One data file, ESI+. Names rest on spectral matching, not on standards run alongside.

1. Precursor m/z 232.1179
dominant, 20-100%: 72.0811 [C4H10N+], 74.0603 [C3H8NO+], 86.0966 [C5H12N+], 186.1125 [C9H16NO3+ loss of CH2O2], 232.1180 [C10H18NO5+ precursor]
intermediate, 5-20%: 70.0654 [C4H8N+], 84.0810 [C5H10N+], 85.0286 [C4H5O2+], 87.0999, 116.0707 [C5H10NO2+], 117.0743, 118.0751, 129.1022, 130.0863 [C6H12NO2+], 132.1020 [C6H14NO2+], 140.0343, 150.0915 [C9H12NO+ loss of CH6O4], 168.1020 [C9H14NO2+ loss of CH2O2 + H2O], 187.1179, 187.1434
minor, 0-5%: 69.0703 [C5H9+], 120.0808 [C8H10N+]
Call: C10H18NO5+; most likely C10H17NO5 as [M+H]+. No structure assigned. Retention 1.0 min.

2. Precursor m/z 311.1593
dominant, 20-100%: 70.0655 [C4H8N+], 72.0811 [C4H10N+], 84.0809 [C5H10N+], 86.0965 [C5H12N+], 120.0807 [C8H10N+], 129.1022 [C6H13N2O+], 140.0706 [C7H10NO2+], 311.1591 [C15H23N2O5+ precursor]
intermediate, 5-20%: 60.0449 [C2H6NO+], 74.0602 [C3H8NO+], 84.0445 [C4H6NO+], 110.0714, 116.0707 [C5H10NO2+], 130.0864 [C6H12NO2+], 136.0756 [C8H10NO+], 166.0860 [C9H12NO2+], 169.1333 [C9H17N2O+], 197.1281 [C10H17N2O2+], 211.1057, 213.1225 [C10H17N2O3+ loss of C5H6O2], 276.1229 [C15H18NO4+ loss of H2O + NH3], 294.1331 [C15H20NO5+ loss of NH3]
Call: C15H23N2O5+; most likely C15H22N2O5 as [M+H]+. No structure assigned. Retention 1.0 min.

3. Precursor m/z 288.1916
dominant, 20-100%: 72.0811 [C4H10N+], 84.0809 [C5H10N+], 86.0966 [C5H12N+], 105.0700 [C8H9+], 143.1180 [C7H15N2O+], 171.1129 [C8H15N2O2+], 261.0543
intermediate, 5-20%: 70.0654 [C4H8N+], 73.0844, 116.0706 [C5H10NO2+], 118.0863 [C5H12NO2+], 129.1023 [C6H13N2O+], 130.0862 [C6H12NO2+], 144.1217, 171.1491 [C9H19N2O+], 279.0653
minor, 0-5%: 55.0548, 84.0445, 120.0805, 147.1127 [C6H15N2O2+], 216.1230, 217.0653
Call: C13H26N3O4+; most likely C13H25N3O4 as [M+H]+. No structure assigned. Retention 0.9 min.
Ranked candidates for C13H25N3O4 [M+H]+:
  Ala-Val-Val, CC(N)C(=O)NC(C(=O)NC(C(=O)O)C(C)C)C(C)C: 35%
  Val-Ala-Val, CC(NC(=O)C(N)C(C)C)C(=O)NC(C(=O)O)C(C)C: 4%
  none of these: 61%

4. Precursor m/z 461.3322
dominant, 20-100%: 72.0811 [C4H10N+], 86.0966 [C5H12N+], 231.1705 [C11H23N2O3+]
intermediate, 5-20%: 70.0655 [C4H8N+], 84.0810 [C5H10N+], 116.0707 [C5H10NO2+], 129.1022 [C6H13N2O+], 132.1019 [C6H14NO2+], 185.1651 [C10H21N2O+], 188.0708 [C11H10NO2+], 232.1740
minor, 0-5%: 55.0548 [C4H7+], 73.0844, 74.0604, 84.0445, 87.0998, 159.1128, 205.0974, 213.1601, 229.1547, 230.1575, 249.1080
Call: Composition C22H45N4O6+; not identified further. Likely class: Carboxylic acids and derivatives. Retention 0.9 min.

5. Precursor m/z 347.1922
dominant, 20-100%: 72.0811 [C4H10N+], 84.0809 [C5H10N+], 86.0965 [C5H12N+], 185.1649 [C10H21N2O+], 213.1598 [C11H21N2O2+], 216.0982 [C8H14N3O4+]
intermediate, 5-20%: 60.0448 [C2H6NO+], 70.0654 [C4H8N+], 74.0603 [C3H8NO+], 84.0445 [C4H6NO+], 105.0660 [C3H9N2O2+], 116.0707 [C5H10NO2+], 129.1021 [C6H13N2O+], 130.0863 [C6H12NO2+], 132.1019 [C6H14NO2+], 171.0765 [C7H11N2O3+], 173.1285 [C8H17N2O2+], 186.1125 [C9H16NO3+], 188.1028 [C7H14N3O3+], 201.1232 [C9H17N2O3+], 219.1338 [C9H19N2O4+], 329.1805 [C14H25N4O5+ loss of H2O]
Call: Composition C14H27N4O6+; not identified further. Likely class: Carboxylic acids and derivatives. Retention 0.7 min.

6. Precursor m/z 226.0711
dominant, 20-100%: 70.0655 [C4H8N+], 84.0810, 86.0966, 116.0707, 136.0758 [C8H10NO+ loss of C2H2O4], 137.0708, 152.0707 [C8H10NO2+ loss of C2H2O3], 180.0656 [C9H10NO3+ loss of CH2O2], 182.0812 [C9H12NO3+ loss of CO2], 208.0606 [C10H10NO4+ loss of H2O], 226.0712 [C10H12NO5+ precursor]
intermediate, 5-20%: 94.0652 [C6H8N+], 120.0807 [C8H10N+], 126.0549 [C6H8NO2+], 139.0027, 140.0702 [C7H10NO2+ loss of C3H2O3], 148.0593, 154.0863 [C8H12NO2+ loss of C2O3], 162.0550 [C9H8NO2+ loss of CH2O2 + H2O], 166.0489 [C8H8NO3+ loss of C2H4O2], 181.0703, 183.0746
Call: Composition C10H12NO5+; not identified further. Retention 0.8 min.

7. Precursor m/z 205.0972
dominant, 20-100%: 146.0601 [C9H8NO+ loss of C2H5NO], 188.0706 [C11H10NO2+ loss of NH3]
intermediate, 5-20%: 118.0651 [C8H8N+ loss of C3H5NO2], 144.0809 [C10H10N+ loss of CH3NO2], 147.0635, 159.0918 [C10H11N2+ loss of CH2O2], 189.0740
minor, 0-5%: 132.0808 [C9H10N+ loss of C2H3NO2], 170.0601 [C11H8NO+ loss of H2O + NH3]
Call: [M+H]+ of Tryptophan (C11H12N2O2); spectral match. NC(Cc1c[nH]c2ccccc12)C(=O)O Ambiguous: O=C(O)CNCc1c[nH]c2ccccc12 fits too. Belongs to Indoles and derivatives. Retention 0.9 min.

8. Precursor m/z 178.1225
dominant, 20-100%: 58.0656 [C3H8N+], 119.0492 [C8H7O+ loss of C3H9N], 178.1227 [C11H16NO+ precursor]
intermediate, 5-20%: 91.0543 [C7H7+ loss of C4H9NO]
minor, 0-5%: 56.9652, 59.0735, 70.0655 [C4H8N+], 77.0224, 84.0809 [C5H10N+ loss of C6H6O], 92.0578, 116.0703, 120.0524, 128.9508, 129.1021, 132.0810, 135.9449, 136.0754, 146.9614, 172.9525
Call: Composition C11H16NO+; not identified further. Retention 1.1 min.
Ranked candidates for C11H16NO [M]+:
  (2-formylphenyl)methyl-trimethylazanium, C[N+](C)(C)Cc1ccccc1C=O: 38%
  (3-formylphenyl)methyl-trimethylazanium, C[N+](C)(C)Cc1cccc(C=O)c1: 18%
  trimethyl(phenacyl)azanium, C[N+](C)(C)CC(=O)c1ccccc1: 8%
  (4-formylphenyl)methyl-trimethylazanium, C[N+](C)(C)Cc1ccc(C=O)cc1: 5%
  none of these: 31%

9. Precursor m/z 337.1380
dominant, 20-100%: 60.0561, 70.0655 [C4H8N+], 72.0811 [C4H10N+], 84.0810 [C5H10N+], 86.0966 [C5H12N+], 116.0706 [C5H10NO2+], 120.0808 [C8H10N+], 129.1023 [C6H13N2O+], 136.0757 [C8H10NO+], 146.0602 [C9H8NO+], 157.0973 [C7H13N2O2+], 165.0547 [C9H9O3+], 166.0863 [C9H12NO2+], 182.0813 [C9H12NO3+], 188.0706 [C11H10NO2+], 193.0971 [C10H13N2O2+], 229.0972 [C13H13N2O2+], 302.1010 [C16H16NO5+ loss of H2O + NH3]
intermediate, 5-20%: 127.0867 [C6H11N2O+], 138.0526, 239.1362, 319.1288 [C16H19N2O5+ loss of H2O]
Call: C16H21N2O6+; most likely C16H20N2O6 as [M+H]+. No structure assigned. Retention 1.0 min.

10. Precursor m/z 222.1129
dominant, 20-100%: 58.0656 [C3H8N+], 70.0655 [C4H8N+], 72.0811 [C4H10N+], 84.0810 [C5H10N+], 86.0966 [C5H12N+], 116.0706 [C5H10NO2+], 119.0492 [C8H7O+], 120.0808 [C8H10N+], 129.1022, 166.0865 [C9H12NO2+ loss of C3H4O], 177.1024, 178.1226 [C11H16NO+ loss of CO2], 222.1123 [C12H16NO3+ precursor]
intermediate, 5-20%: 60.0448 [C2H6NO+], 69.0701 [C5H9+], 84.0444 [C4H6NO+], 91.0542 [C7H7+], 107.0853 [C8H11+], 135.0438 [C8H7O2+ loss of C4H9NO], 137.0456, 163.0385 [C9H7O3+ loss of C3H9N], 197.1029
Call: C12H16NO3+; most likely C12H15NO3 as [M+H]+. No structure assigned. Retention 1.0 min.
Ranked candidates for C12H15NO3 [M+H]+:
  3-phenyl-2-(propanoylamino)propanoic acid, CCC(=O)NC(Cc1ccccc1)C(=O)O: 11%
  none of these: 89%

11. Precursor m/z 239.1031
dominant, 20-100%: 149.0710 [C8H9N2O+ loss of C3H6O3], 239.1029 [C11H15N2O4+ precursor]
intermediate, 5-20%: 70.0656 [C4H8N+], 72.0811 [C4H10N+], 84.0809 [C5H10N+], 86.0964 [C5H12N+], 120.0808 [C8H10N+], 129.1022, 192.0650 [C10H10NO3+ loss of CH5NO], 193.0971 [C10H13N2O2+ loss of CH2O2], 194.0814 [C10H12NO3+ loss of CH3NO], 221.0932 [C11H13N2O3+ loss of H2O], 222.0756 [C11H12NO4+ loss of NH3]
minor, 0-5%: 137.0708 [C7H9N2O+], 148.0757 [C9H10NO+ loss of C2H5NO3], 150.0744, 155.1178 [C8H15N2O+ loss of C3O3], 166.0865 [C9H12NO2+ loss of C2H3NO2], 178.0863 [C10H12NO2+ loss of CH3NO2], 193.0687, 193.1330, 211.1084 [C10H15N2O3+ loss of CO]
Call: Best ion formula, uncertain: C11H15N2O4+. Retention 0.8 min.

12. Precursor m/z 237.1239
dominant, 20-100%: 120.0808 [C8H10N+], 166.0864 [C9H12NO2+ loss of C3H5NO], 192.0655 [C10H10NO3+ loss of C2H7N]
intermediate, 5-20%: 70.0655 [C4H8N+], 72.0811 [C4H10N+], 84.0810 [C5H10N+], 86.0965 [C5H12N+], 121.0842, 129.1022 [C6H13N2O+], 132.0807 [C9H10N+], 142.0501 [C6H8NO3+ loss of C6H9N], 148.0756 [C9H10NO+ loss of C3H7NO2], 167.0900, 191.1178 [C11H15N2O+ loss of CH2O2], 192.1017 [C11H14NO2+ loss of CH3NO], 221.1286, 237.1237 [C12H17N2O3+ precursor]
minor, 0-5%: 114.0552, 116.0705, 146.0600, 147.0682, 149.0599 [C9H9O2+ loss of C3H8N2O]
Call: Composition C12H17N2O3+; not identified further. Likely class: Carboxylic acids and derivatives. Retention 0.9 min.
Ranked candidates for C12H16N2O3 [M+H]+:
  Ala-phe, CC(N)C(=O)NC(Cc1ccccc1)C(=O)O: 29%
  2-(ethylcarbamoylamino)-3-phenylpropanoic acid, CCNC(=O)NC(Cc1ccccc1)C(=O)O: 8%
  beta-Ala-Phe, NCCC(=O)NC(Cc1ccccc1)C(=O)O: 3%
  none of these: 60%

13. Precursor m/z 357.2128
dominant, 20-100%: 70.0655 [C4H8N+], 84.0809 [C5H10N+], 86.0966 [C5H12N+], 116.0706 [C5H10NO2+], 129.1023 [C6H13N2O+]
intermediate, 5-20%: 72.0811 [C4H10N+], 84.0446 [C4H6NO+], 110.0712 [C5H8N3+], 126.0551 [C6H8NO2+], 130.0859 [C6H12NO2+], 131.1180 [C6H15N2O+], 138.0549 [C7H8NO2+], 197.1652 [C11H21N2O+], 225.1230 [C11H17N2O3+], 229.1542 [C11H21N2O3+], 242.1503 [C11H20N3O3+], 242.1859 [C12H24N3O2+], 245.1127 [C10H17N2O5+]
minor, 0-5%: 87.0999, 130.1060, 215.1393 [C10H19N2O3+], 243.1338 [C11H19N2O4+]
Call: C16H29N4O5+; most likely C16H28N4O5 as [M+H]+. No structure assigned. Retention 0.9 min.

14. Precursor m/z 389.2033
dominant, 20-100%: 72.0811 [C4H10N+], 84.0446 [C4H6NO+], 84.0810 [C5H10N+], 86.0966 [C5H12N+], 129.1024 [C6H13N2O+], 132.1020 [C6H14NO2+], 212.1034 [C9H14N3O3+]
intermediate, 5-20%: 70.0654 [C4H8N+], 83.0604 [C4H7N2+], 101.0711 [C4H9N2O+], 102.0550 [C4H8NO2+], 116.0707 [C5H10NO2+], 129.0659 [C5H9N2O2+], 148.0606 [C5H10NO4+], 195.0767 [C9H11N2O3+], 197.1287 [C10H17N2O2+], 240.0985 [C10H14N3O4+], 241.0818 [C10H13N2O5+], 243.1337 [C11H19N2O4+], 261.1446 [C11H21N2O5+], 263.1023 [C13H15N2O4+], 371.1916 [C16H27N4O6+ loss of H2O]
Call: C16H29N4O7+; most likely C16H28N4O7 as [M+H]+. No structure assigned. Retention 0.9 min.
Ranked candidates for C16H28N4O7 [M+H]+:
  Gln-Glu-Ile, CCC(C)C(NC(=O)C(CCC(=O)O)NC(=O)C(N)CCC(N)=O)C(=O)O: 6%
  Glu-Gln-Ile, CCC(C)C(NC(=O)C(CCC(N)=O)NC(=O)C(N)CCC(=O)O)C(=O)O: 4%
  none of these: 90%

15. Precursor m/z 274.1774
dominant, 20-100%: 70.0655 [C4H8N+], 72.0811 [C4H10N+], 84.0809 [C5H10N+], 86.0965 [C5H12N+], 106.0499 [C3H8NO3+], 115.0866 [C5H11N2O+], 116.0706 [C5H10NO2+], 129.1022 [C6H13N2O+], 143.0815 [C6H11N2O2+]
intermediate, 5-20%: 55.0549 [C4H7+], 60.0449 [C2H6NO+], 88.0393 [C3H6NO2+], 118.0862 [C5H12NO2+], 120.0807 [C8H10N+], 130.0866 [C6H12NO2+], 132.1019 [C6H14NO2+], 139.9823, 157.0975 [C7H13N2O2+], 157.1334 [C8H17N2O+], 175.1069 [C7H15N2O3+ loss of C5H9NO], 183.1490 [C10H19N2O+ loss of C2H5NO3], 203.1388 [C9H19N2O3+ loss of C3H5NO]
Call: C12H24N3O4+; most likely C12H23N3O4 as [M+H]+. No structure assigned. Retention 1.0 min.

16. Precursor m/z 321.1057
dominant, 20-100%: 70.0654 [C4H8N+], 84.0809 [C5H10N+], 86.0965 [C5H12N+], 261.0844 [C11H14N2NaO4+ loss of C2H4O2], 321.1058 [C13H18N2NaO6+ precursor]
intermediate, 5-20%: 72.0811 [C4H10N+], 74.0603 [C3H8NO+], 84.0446 [C4H6NO+], 104.0529, 110.0714, 116.0707 [C5H10NO2+], 120.0810 [C8H10N+], 129.1023 [C6H13N2O+], 143.0819 [C6H11N2O2+], 143.1181 [C7H15N2O+], 152.0567, 156.0768, 161.0920 [C6H13N2O3+], 189.0874 [C7H13N2O4+], 195.0877, 225.1207, 267.1340
Call: Composition C13H18N2NaO6+; not identified further. This ion alone may not settle the call. Retention 0.8 min.

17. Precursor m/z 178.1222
dominant, 20-100%: 119.0492 [C8H7O+ loss of C3H9N], 178.1226 [C11H16NO+ precursor]
intermediate, 5-20%: 58.0656 [C3H8N+], 70.0654 [C4H8N+], 84.0809 [C5H10N+ loss of C6H6O], 91.0543 [C7H7+ loss of C4H9NO], 116.0706, 129.1022
minor, 0-5%: 56.9653, 59.0733, 69.0701, 86.0966 [C5H12N+ loss of C6H4O], 120.0526, 128.9508, 133.0648, 135.9455, 138.0548, 146.9615, 147.0442, 148.0335, 160.0967, 172.9527
Call: Composition C11H16NO+; not identified further. Retention 0.7 min.
Ranked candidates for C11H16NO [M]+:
  (2-formylphenyl)methyl-trimethylazanium, C[N+](C)(C)Cc1ccccc1C=O: 38%
  (3-formylphenyl)methyl-trimethylazanium, C[N+](C)(C)Cc1cccc(C=O)c1: 18%
  trimethyl(phenacyl)azanium, C[N+](C)(C)CC(=O)c1ccccc1: 8%
  (4-formylphenyl)methyl-trimethylazanium, C[N+](C)(C)Cc1ccc(C=O)cc1: 5%
  none of these: 31%

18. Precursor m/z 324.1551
dominant, 20-100%: 70.0655 [C4H8N+], 74.0603 [C3H8NO+], 84.0809 [C5H10N+], 86.0602 [C4H8NO+], 86.0965 [C5H12N+], 113.0710 [C5H9N2O+], 120.0808 [C8H10N+], 131.0815 [C5H11N2O2+], 159.0766 [C6H11N2O3+], 166.0863 [C9H12NO2+]
intermediate, 5-20%: 60.0561, 69.0451 [C3H5N2+], 72.0811 [C4H10N+], 84.0445 [C4H6NO+], 96.0443 [C5H6NO+], 116.0705 [C5H10NO2+], 121.0842, 129.1021 [C6H13N2O+], 141.0659 [C6H9N2O2+], 162.0550 [C9H8NO2+], 167.0903, 306.1435 [C15H20N3O4+ loss of H2O]
Call: Composition C15H22N3O5+; not identified further. Likely class: Carboxylic acids and derivatives. May be an in-source fragment. Retention 1.1 min.

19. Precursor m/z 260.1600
dominant, 20-100%: 84.0809 [C5H10N+], 86.0965 [C5H12N+], 101.0710 [C4H9N2O+], 129.0658 [C5H9N2O2+], 132.1019 [C6H14NO2+]
intermediate, 5-20%: 70.0655 [C4H8N+], 72.0811 [C4H10N+], 84.0446 [C4H6NO+], 102.0552 [C4H8NO2+], 120.0808 [C8H10N+], 129.1023 [C6H13N2O+], 130.0863 [C6H12NO2+], 133.1056, 143.1180 [C7H15N2O+], 189.1233 [C8H17N2O3+ loss of C3H5NO], 197.1287 [C10H17N2O2+ loss of CH5NO2], 242.1502 [C11H20N3O3+ loss of H2O], 243.1337 [C11H19N2O4+ loss of NH3]
minor, 0-5%: 83.0606 [C4H7N2+], 116.0707 [C5H10NO2+], 157.1336 [C8H17N2O+], 203.1392 [C9H19N2O3+ loss of C2H3NO]
Call: C11H22N3O4+; most likely C11H21N3O4 as [M+H]+. No structure assigned. Retention 0.8 min.

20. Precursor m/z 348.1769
dominant, 20-100%: 60.0448 [C2H6NO+], 70.0655 [C4H8N+], 72.0811 [C4H10N+], 74.0603 [C3H8NO+], 84.0809 [C5H10N+], 86.0965 [C5H12N+], 116.0706 [C5H10NO2+], 126.0550 [C6H8NO2+], 129.1022 [C6H13N2O+], 132.1019 [C6H14NO2+], 154.0498 [C7H8NO3+], 171.0765 [C7H11N2O3+], 189.0870 [C7H13N2O4+], 217.0821 [C8H13N2O5+]
intermediate, 5-20%: 84.0445 [C4H6NO+], 102.0547 [C4H8NO2+], 120.0810 [C8H10N+], 129.0659 [C5H9N2O2+], 130.0860 [C6H12NO2+], 144.0654 [C6H10NO3+], 201.1235 [C9H17N2O3+], 247.1288 [C10H19N2O5+]
Call: C14H26N3O7+; most likely C14H25N3O7 as [M+H]+. No structure assigned. Retention 0.9 min.

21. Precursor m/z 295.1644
dominant, 20-100%: 86.0965 [C5H12N+], 120.0808 [C8H10N+]
intermediate, 5-20%: 69.0703 [C5H9+], 70.0655 [C4H8N+], 72.0811 [C4H10N+], 84.0446 [C4H6NO+], 84.0809 [C5H10N+], 87.0998, 129.1022 [C6H13N2O+], 164.0931, 166.0863 [C9H12NO2+], 182.0814 [C9H12NO3+], 182.1289, 206.1176 [C12H16NO2+ loss of C3H7NO2], 231.1129 [C13H15N2O2+ loss of C2H8O2], 295.1656 [C15H23N2O4+ precursor]
minor, 0-5%: 136.0758 [C8H10NO+], 147.0439, 165.0544, 177.1022 [C10H13N2O+], 183.0733, 277.1161
Call: Composition C15H23N2O4+; not identified further. Likely class: Carboxylic acids and derivatives. May be an in-source fragment. Retention 1.0 min.

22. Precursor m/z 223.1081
dominant, 20-100%: 120.0808 [C8H10N+ phenylalanine immonium], 166.0864 [C9H12NO2+ (piece *NC(Cc1ccccc1)C(=O)O)], 177.1023 [C10H13N2O+ loss of CH2O2]
intermediate, 5-20%: 121.0842, 167.0899
minor, 0-5%: 131.0492 [C9H7O+ loss of C2H8N2O2], 146.0634, 149.0598 [C9H9O2+ (piece *C(Cc1ccccc1)C(=O)O)], 178.1056, 223.1085 [C11H15N2O3+ precursor]
Call: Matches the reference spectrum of Glycyl-L-phenylalanine. Formula C11H14N2O3, ion [M+H]+, structure NCC(=O)NC(Cc1ccccc1)C(=O)O. Retention 0.9 min.

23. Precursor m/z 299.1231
dominant, 20-100%: 70.0655 [C4H8N+], 86.0966 [C5H12N+], 116.0707 [C5H10NO2+], 178.0863 [C10H12NO2+], 187.1077 [C8H15N2O3+], 194.0812 [C10H12NO3+], 221.0922 [C11H13N2O3+ loss of C2H6O3], 222.0763 [C11H12NO4+ loss of C2H7NO2], 236.0919 [C12H14NO4+ loss of CH5NO2], 239.1026 [C11H15N2O4+ loss of C2H4O2], 246.0760 [C13H12NO4+ loss of 2 H2O + NH3], 264.0864 [C13H14NO5+ loss of H2O + NH3]
intermediate, 5-20%: 72.0811 [C4H10N+], 84.0809 [C5H10N+], 87.0442 [C4H7O2+], 110.0713, 157.1336, 160.0757 [C10H10NO+], 185.1284 [C9H17N2O2+], 196.0971 [C10H14NO3+], 223.0795, 265.0896
Call: Best ion formula, uncertain: C13H19N2O6+. Retention 0.9 min.
Ranked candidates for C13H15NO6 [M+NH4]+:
  O=C(O)CCc1cc(O)c2n(c1=O)C(C(=O)O)CCC2: 16%
  none of these: 84%

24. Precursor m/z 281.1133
dominant, 20-100%: 88.0394 [C3H6NO2+], 120.0808 [C8H10N+], 164.0932, 166.0863 [C9H12NO2+], 200.0706 [C12H10NO2+ loss of CH7NO3]
intermediate, 5-20%: 70.0654, 72.0811, 84.0809, 86.0965, 87.0553, 91.0542 [C7H7+], 121.0842, 129.1021, 136.0756, 167.0903, 175.0866 [C10H11N2O+], 221.0924 [C11H13N2O3+ loss of C2H4O2], 235.1081 [C12H15N2O3+ loss of CH2O2], 246.0757 [C13H12NO4+ loss of H2O + NH3], 281.1107 [C13H17N2O5+ precursor]
minor, 0-5%: 115.0500, 118.0321
Call: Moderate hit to Asp-Phe, NC(CC(=O)O)C(=O)NC(Cc1ccccc1)C(=O)O; C13H16N2O5 as [M+H]+. The formula is firmer than the structure. Retention 1.0 min.

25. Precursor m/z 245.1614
dominant, 20-100%: 114.0662 [C4H8N3O+]
intermediate, 5-20%: 72.0811 [C4H10N+], 84.0809 [C5H10N+], 86.0965 [C5H12N+], 182.0634, 228.0691, 245.1611 [C10H21N4O3+ precursor]
minor, 0-5%: 70.0654, 115.0696, 128.1070, 129.1023 [C6H13N2O+], 132.1020 [C6H14NO2+], 188.0708, 199.1074, 203.1392, 210.0584
Call: C10H21N4O3+; most likely C10H20N4O3 as [M+H]+. No structure assigned. Retention 1.0 min.
Ranked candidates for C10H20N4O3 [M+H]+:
  CCC(C)C(NC(=O)CN(C)C(=N)N)C(=O)O: 16%
  CC(C)CC(NC(=O)CN(C)C(=N)N)C(=O)O: 11%
  none of these: 73%

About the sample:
Sample origin: Mus musculus
Instrument: Q Exactive
Study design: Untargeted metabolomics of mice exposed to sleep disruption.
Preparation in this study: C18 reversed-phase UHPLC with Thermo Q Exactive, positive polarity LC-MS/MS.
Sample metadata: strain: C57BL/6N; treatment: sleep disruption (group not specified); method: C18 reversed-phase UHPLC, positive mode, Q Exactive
Project: ONR MouseStudy
Tags: Sleep disruption
